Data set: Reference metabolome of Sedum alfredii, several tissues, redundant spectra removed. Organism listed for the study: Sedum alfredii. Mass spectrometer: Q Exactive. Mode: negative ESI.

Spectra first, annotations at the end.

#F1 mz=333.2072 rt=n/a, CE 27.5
57.0345:24[C3H5O-] 69.0345:6[C4H5O-] 71.0501:6[C4H7O-] 73.0294:24[C3H5O2-] 79.0554:9[C6H7-] 81.0345:4[C5H5O-] 83.0502:2[C5H7O-] 97.0660:9[C6H9O-] 99.0452:26[C5H7O2-] 109.0656:2[C7H9O-] 125.0971:2[C8H13O-] 135.0818:15[C9H11O-] 137.0973:2[C9H13O-] 151.1127:19[C10H15O-] 191.1444:5[C13H19O-] 195.1394:2[C12H19O2-] 219.1740:8 259.1705:15[C17H23O2- loss of C3H6O2] 271.2072:3[C19H27O- loss of CH2O3] 289.2174:38[C19H29O2- loss of CO2] 290.2204:6 333.2072:100[C20H29O4- precursor]
#F2 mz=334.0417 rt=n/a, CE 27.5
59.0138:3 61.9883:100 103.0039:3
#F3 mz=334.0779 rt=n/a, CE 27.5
59.0138:4 61.9883:100 136.0768:5[C8H10NO-] 154.0511:3 243.1129:2 273.1244:3
#F4 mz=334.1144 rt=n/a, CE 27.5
59.0138:81[C2H3O2-] 61.9883:3 67.0189:4 71.0138:9[C3H3O2-] 73.0294:3 85.0297:5[C4H5O2-] 94.0298:100[C5H4NO-] 95.0334:3 101.0247:5[C4H5O3-] 112.0406:4 113.0244:7[C5H5O3-] 124.0405:2 127.0400:2 154.0510:3 161.0455:11[C6H9O5-] 256.0815:4
#F5 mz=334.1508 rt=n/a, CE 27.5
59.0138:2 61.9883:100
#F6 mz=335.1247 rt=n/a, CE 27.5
59.0137:3 61.9883:6 80.0506:6[C5H6N-] 94.0662:13[C6H8N-] 108.0456:18[C6H6NO-] 110.0612:3 120.0456:9[C7H6NO-] 122.0248:7[C6H4NO2-] 122.0614:5[C7H8NO-] 124.0766:5[C7H10NO-] 136.0405:4 138.0562:8[C7H8NO2-] 148.0408:5[C8H6NO2-] 150.0562:6[C8H8NO2-] 166.0509:94[C8H8NO3-] 167.0540:4 194.0453:4 210.0406:100[C9H8NO5-] 211.0441:6 215.1186:4 317.1143:3 335.1250:23[C16H19N2O6- precursor]
#F7 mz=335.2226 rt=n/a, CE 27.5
57.0345:5[C3H5O-] 59.0137:1 69.0346:5[C4H5O-] 70.0862:1 71.0501:2[C4H7O-] 73.0294:1[C3H5O2-] 83.0502:2[C5H7O-] 85.0658:1 95.0501:1 97.0659:11[C6H9O-] 99.0452:23[C5H7O2-] 107.0504:1 119.0865:6[C9H11-] 125.0972:1[C8H13O-] 137.0972:11[C9H13O-] 153.0923:1[C9H13O2-] 163.0768:1 167.1077:11[C10H15O2-] 181.0870:3[C10H13O3-] 247.1703:1[C16H23O2- loss of C4H8O2] 317.2112:2 335.2226:100[C20H31O4- precursor]
#F8 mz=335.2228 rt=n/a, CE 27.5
57.0344:4[C3H5O-] 59.0136:1 61.9882:3 69.0344:2[C4H5O-] 71.0501:1 73.0294:1 83.0503:1 95.0501:1 97.0658:18[C6H9O-] 99.0452:42[C5H7O2-] 111.0819:1 155.0711:3[C8H11O3-] 167.1078:17[C10H15O2-] 168.1125:1 203.1805:2[C15H23-] 247.1701:1 317.2123:2[C20H29O3- loss of H2O] 335.2227:100[C20H31O4- precursor]
#F9 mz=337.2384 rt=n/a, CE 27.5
59.0138:100[C2H3O2-] 277.2170:8 295.2275:40 296.2317:5 337.2387:12[C20H33O4- precursor]
#F10 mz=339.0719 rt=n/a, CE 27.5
59.0138:18[C2H3O2-] 71.0139:5[C3H3O2-] 87.0089:3 103.0037:100[C3H3O4-] 115.0036:5[C4H3O4-] 117.0349:3 119.0502:22[C8H7O-] 145.0297:14[C9H5O2-] 145.0657:3 161.0607:7[C10H9O2-] 163.0401:15[C9H7O3-] 173.0609:6[C11H9O2-] 175.0253:4[C6H7O6-] 177.0557:3 187.0400:12[C11H7O3-] 191.0714:4[C11H11O3-] 193.0352:32[C6H9O7-] 205.0506:3 217.0508:4 235.0606:15 277.0715:4 339.0720:2[C15H15O9- precursor]
#F11 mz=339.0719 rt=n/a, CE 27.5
59.0138:13[C2H3O2-] 103.0037:100[C3H3O4-] 115.0038:2 117.0346:2 119.0502:12[C8H7O-] 145.0295:15[C9H5O2-] 161.0605:5[C10H9O2-] 163.0401:9[C9H7O3-] 187.0400:14[C11H7O3-] 191.0711:3 193.0352:19[C6H9O7-] 205.0506:3 235.0610:30[C12H11O5-] 339.0726:5[C15H15O9- precursor]
#F12 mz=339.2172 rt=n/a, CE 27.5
57.0346:8[C3H5O-] 59.0138:40[C2H3O2-] 61.9882:14 70.9932:15 71.0140:12[C3H3O2-] 97.0658:15[C6H9O-] 103.0037:33[C3H3O4-] 145.0305:13[C9H5O2-] 151.1128:20[C10H15O-] 163.0405:9[C9H7O3-] 165.1282:34[C11H17O-] 181.1232:32[C11H17O2-] 183.0117:18 191.1078:18[C12H15O2-] 193.0347:9 209.1181:100[C12H17O3-] 210.1214:13 245.1914:16[C17H25O- loss of C2H6O4] 263.2025:8[C17H27O2- loss of C2H4O3] 289.1816:28[C18H25O3- loss of CH6O2] 307.1921:28[C18H27O4- loss of CH4O] 327.9118:8
#F13 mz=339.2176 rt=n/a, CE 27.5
59.0138:8[C2H3O2-] 69.0347:3 93.0351:2 97.0296:9[C5H5O2-] 97.0653:2 103.0034:10[C3H3O4-] 111.0816:7[C7H11O-] 119.0502:7[C8H7O-] 137.0974:2 149.0977:3 163.0408:3 171.1023:4[C9H15O3-] 183.1030:3 209.1174:2 226.1202:8 241.1445:100[C13H21O4- loss of C6H10O] 242.1482:8 289.1817:8[C18H25O3- loss of CH6O2] 306.1846:3 321.2067:67 322.2103:9 339.2168:3[C19H31O5- precursor]
#F14 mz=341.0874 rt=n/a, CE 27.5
57.0345:4[C3H5O-] 59.0137:9[C2H3O2-] 71.0138:11[C3H3O2-] 72.9931:4 75.0087:38[C2H3O3-] 85.0296:11[C4H5O2-] 87.0087:7[C3H3O3-] 89.0245:4 99.0088:11[C4H3O3-] 119.0503:38[C8H7O-] 120.0537:2 129.0195:32[C5H5O4-] 145.0294:2 159.0299:3 163.0401:58[C9H7O3-] 177.0404:15[C6H9O6-] 195.0509:100[C6H11O7-] 341.0877:12[C15H17O9- precursor]
#F15 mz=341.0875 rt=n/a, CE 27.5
57.0343:4 59.0138:9[C2H3O2-] 71.0138:21[C3H3O2-] 72.9932:2 75.0087:33[C2H3O3-] 85.0295:4 87.0088:7[C3H3O3-] 89.0245:3 99.0087:14[C4H3O3-] 119.0503:23[C8H7O-] 129.0194:23[C5H5O4-] 145.0299:7[C9H5O2-] 159.0305:5[C6H7O5-] 161.0617:3 163.0401:37[C9H7O3-] 177.0405:21[C6H9O6-] 195.0511:100[C6H11O7-] 196.0546:3 205.0508:2 323.0776:3 341.0876:67[C15H17O9- precursor]
#F16 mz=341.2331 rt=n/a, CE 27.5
59.0136:1 69.0346:9[C4H5O-] 83.0502:2 84.0217:9 97.0296:3[C5H5O2-] 97.0658:4[C6H9O-] 99.0450:2[C5H7O2-] 119.0864:3[C9H11-] 125.0976:1 127.1126:1 135.0815:1 137.0972:10[C9H13O-] 153.0911:1 171.1026:46[C9H15O3-] 172.1060:2 193.1229:6 211.1341:1 225.1493:7 243.1592:4 341.2329:100[C19H33O5- precursor]
#F17 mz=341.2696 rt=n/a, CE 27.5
57.0345:14[C3H5O-] 59.0139:6[C2H3O2-] 71.0139:5[C3H3O2-] 89.0245:5[C3H5O3-] 97.0659:5[C6H9O-] 99.0816:4[C6H11O-] 113.0972:6[C7H13O-] 119.0864:4[C9H11-] 137.0972:17[C9H13O-] 151.0037:4 157.1234:32[C9H17O2-] 167.1448:4[C11H19O-] 171.1027:33[C9H15O3-] 195.0500:6 195.1747:4 201.1132:10[C10H17O4-] 281.2481:5 291.1959:4 295.2660:6[C19H35O2- loss of CH2O2] 297.2803:8[C19H37O2- loss of CO2] 309.2078:10 341.2693:100[C20H37O4- precursor]
#F18 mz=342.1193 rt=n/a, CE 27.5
57.0345:8[C3H5O-] 59.0138:14[C2H3O2-] 71.0138:28[C3H3O2-] 73.0294:6[C3H5O2-] 75.0087:4 83.0139:100[C4H3O2-] 84.0173:2 85.0295:11[C4H5O2-] 89.0244:10[C3H5O3-] 95.0138:2 99.0089:4[C4H3O3-] 101.0244:14[C4H5O3-] 113.0245:15[C5H5O3-] 119.0351:3 119.0503:2 129.0196:2 143.0351:3 161.0455:27[C6H9O5-] 164.0435:2 179.0559:5[C6H11O6-] 195.0510:5[C6H11O7-] 196.0547:4
#F19 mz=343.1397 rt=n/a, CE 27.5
59.0138:100[C2H3O2-] 71.0138:3 89.0245:6[C3H5O3-]
#F20 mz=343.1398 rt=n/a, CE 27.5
59.0138:100[C2H3O2-] 61.9883:2 71.0138:6[C3H3O2-] 83.0138:6[C4H3O2-] 89.0244:8[C3H5O3-] 113.0246:2 119.0350:2 161.0457:3
#F21 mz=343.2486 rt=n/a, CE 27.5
52.9117:2 59.0137:14[C2H3O2-] 61.9881:6 83.0503:5[C5H7O-] 94.8571:2 116.9283:2 121.0292:2[C7H5O2-] 125.0970:5[C8H13O-] 127.1130:7[C8H15O-] 134.8947:3 139.1129:8[C9H15O-] 155.1076:2[C9H15O2-] 155.8367:2 165.0919:4[C10H13O2-] 171.1028:22[C9H15O3-] 199.0988:3[C10H15O4-] 201.1131:37[C10H17O4-] 223.9590:2 275.2021:4[C18H27O2- loss of CH8O3] 293.2131:2[C18H29O3- loss of CH6O2] 311.2222:4 343.2490:100[C19H35O5- precursor]
#F22 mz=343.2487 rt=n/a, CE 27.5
59.0137:1 83.0502:1[C5H7O-] 99.0815:6[C6H11O-] 111.0815:1 121.1024:3[C9H13-] 125.0972:1[C8H13O-] 137.0972:1[C9H13O-] 139.1131:1[C9H15O-] 165.1288:1[C11H17O-] 171.1026:22[C9H15O3-] 172.1057:1 193.1233:12 194.1267:1 197.1543:1 211.1336:2 225.1495:14[C13H21O3-] 226.1529:1 243.1599:5 293.2120:2 311.2218:1 325.2373:1 343.2485:100[C19H35O5- precursor]
#F23 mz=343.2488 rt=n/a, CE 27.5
121.1024:4[C9H13-] 125.0970:1 127.1126:2 139.1129:30[C9H15O-] 171.1026:58[C9H15O3-] 172.1057:3 211.1337:3[C12H19O3-] 343.2487:100[C19H35O5- precursor]
#F24 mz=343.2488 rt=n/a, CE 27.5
57.0344:1 59.0137:1[C2H3O2-] 69.0345:1[C4H5O-] 83.0503:1[C5H7O-] 99.0815:7[C6H11O-] 121.1022:3[C9H13-] 125.0971:2[C8H13O-] 127.1127:1 137.0972:1[C9H13O-] 139.1128:1[C9H15O-] 165.1292:1 171.1027:22[C9H15O3-] 172.1063:1 193.1234:11 211.1340:3[C12H19O3-] 225.1495:16[C13H21O3-] 226.1530:1 243.1600:6 289.1815:4 293.2136:2[C18H29O3- loss of CH6O2] 325.2372:1 343.2487:100[C19H35O5- precursor]
#F25 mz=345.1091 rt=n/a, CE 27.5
59.0138:4[C2H3O2-] 95.0377:2 106.0664:5[C7H8N-] 122.0614:3[C7H8NO-] 124.0769:7[C7H10NO-] 132.0456:34[C8H6NO-] 133.0536:23[C8H7NO-•] 134.0616:5[C8H8NO-] 165.0431:23[C8H7NO3-•] 177.0425:5 186.0922:4[C12H12NO-] 209.0327:6[C9H7NO5-•] 213.0674:4[C12H9N2O2-] 214.1234:7 215.1187:7 229.0978:3 241.0981:3[C14H13N2O2-] 243.1239:3 257.1293:23 283.1086:10 301.1193:17 345.1090:100[C17H17N2O6- precursor]

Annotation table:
F1 (333.2072): Composition C20H29O4-; not identified further.
F2 (334.0417): Precursor ion composition C11H12NO11-; no structure assigned.
F3 (334.0779): Best ion formula, uncertain: C12H16NO10-.
F4 (334.1144): Likely formula C11H17NO7 ([M+CH3COO]-, ion C13H20NO9-).
F5 (334.1508): Composition C14H24NO8-; not identified further.
F6 (335.1247): Composition C16H19N2O6-; not identified further.
F7 (335.2226): Composition C20H31O4-; not identified further.
F8 (335.2228): Composition C20H31O4-; not identified further.
F9 (337.2384): Likely formula C20H34O4 ([M-H]-, ion C20H33O4-).
Structure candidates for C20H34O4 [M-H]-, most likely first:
- 0.14 9-acetyloxyoctadeca-10,12-dienoic acid, CCCCCC=CC=CC(CCCCCCCC(=O)O)OC(C)=O
- 0.12 13-acetyloxyoctadeca-9,11-dienoic acid, CCCCCC(C=CC=CCCCCCCCC(=O)O)OC(C)=O
- 0.06 8-acetyloxyoctadeca-9,12-dienoic acid, CCCCCC=CCC=CC(CCCCCCC(=O)O)OC(C)=O
- 0.04 6-acetyloxyoctadeca-9,12-dienoic acid, CCCCCC=CCC=CCCC(CCCCC(=O)O)OC(C)=O
- 0.64 other
F10 (339.0719): Likely formula C15H16O9 ([M-H]-, ion C15H15O9-). Class: Cinnamic acids and derivatives.
F11 (339.0719): Composition C15H15O9-; not identified further. Class: Cinnamic acids and derivatives.
F12 (339.2172): Composition C19H31O5-; not identified further. Class: Fatty Acyls.
F13 (339.2176): Likely formula C19H32O5 ([M-H]-, ion C19H31O5-).
Structure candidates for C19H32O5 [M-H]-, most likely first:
- 0.13 CCC=CCC(O)C=CC(=O)C(CCCCCCCC(=O)O)OC (in silico)
- 0.87 other
F14 (341.0874): Likely formula C15H18O9 ([M-H]-, ion C15H17O9-).
Structure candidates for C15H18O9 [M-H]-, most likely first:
- 0.12 O=C(C=Cc1ccc(O)cc1)OC(C(=O)O)C(O)C(O)C(O)CO (in silico)
- 0.03 O=C(C=Cc1ccc(O)cc1)OCC(O)C(O)C(O)C(O)C(=O)O (in silico)
- 0.85 other
F15 (341.0875): Composition C15H17O9-; not identified further.
F16 (341.2331): Likely formula C19H34O5 ([M-H]-, ion C19H33O5-). Class: Fatty Acyls.
F17 (341.2696): Composition C20H37O4-; not identified further.
F18 (342.1193): Likely formula C15H21NO8 ([M-H]-, ion C15H20NO8-).
F19 (343.1397): Likely formula C16H24O8 ([M-H]-, ion C16H23O8-).
F20 (343.1398): Likely formula C16H24O8 ([M-H]-, ion C16H23O8-).
F21 (343.2486): Composition C19H35O5-; not identified further. Class: Fatty Acyls.
F22 (343.2487): Likely formula C19H36O5 ([M-H]-, ion C19H35O5-). Class: Fatty Acyls.
Structure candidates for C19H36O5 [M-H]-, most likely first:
- 0.30 9,13-dihydroxy-12-methoxyoctadec-10-enoic acid, CCCCCC(O)C(C=CC(O)CCCCCCCC(=O)O)OC
- 0.05 9,13-dihydroxy-10-methoxyoctadec-11-enoic acid, CCCCCC(O)C=CC(OC)C(O)CCCCCCCC(=O)O
- 0.04 12,13-dihydroxy-11-methoxy-9-octadecenoic acid, CCCCCC(O)C(O)C(C=CCCCCCCCC(=O)O)OC
- 0.61 other
F23 (343.2488): Likely formula C19H36O5 ([M-H]-, ion C19H35O5-). Class: Fatty Acyls.
Structure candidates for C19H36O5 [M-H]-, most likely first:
- 0.30 9,13-dihydroxy-10-methoxyoctadec-11-enoic acid, CCCCCC(O)C=CC(OC)C(O)CCCCCCCC(=O)O
- 0.06 9,12-dihydroxy-13-methoxyoctadec-10-enoic acid, CCCCCC(OC)C(O)C=CC(O)CCCCCCCC(=O)O
- 0.05 9,13-dihydroxy-12-methoxyoctadec-10-enoic acid, CCCCCC(O)C(C=CC(O)CCCCCCCC(=O)O)OC
- 0.59 other
F24 (343.2488): Likely formula C19H36O5 ([M-H]-, ion C19H35O5-).
Structure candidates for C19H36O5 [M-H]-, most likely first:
- 0.30 9,13-dihydroxy-12-methoxyoctadec-10-enoic acid, CCCCCC(O)C(C=CC(O)CCCCCCCC(=O)O)OC
- 0.05 9,13-dihydroxy-10-methoxyoctadec-11-enoic acid, CCCCCC(O)C=CC(OC)C(O)CCCCCCCC(=O)O
- 0.04 12,13-dihydroxy-11-methoxy-9-octadecenoic acid, CCCCCC(O)C(O)C(C=CCCCCCCCC(=O)O)OC
- 0.61 other
F25 (345.1091): Likely formula C17H18N2O6 ([M-H]-, ion C17H17N2O6-).
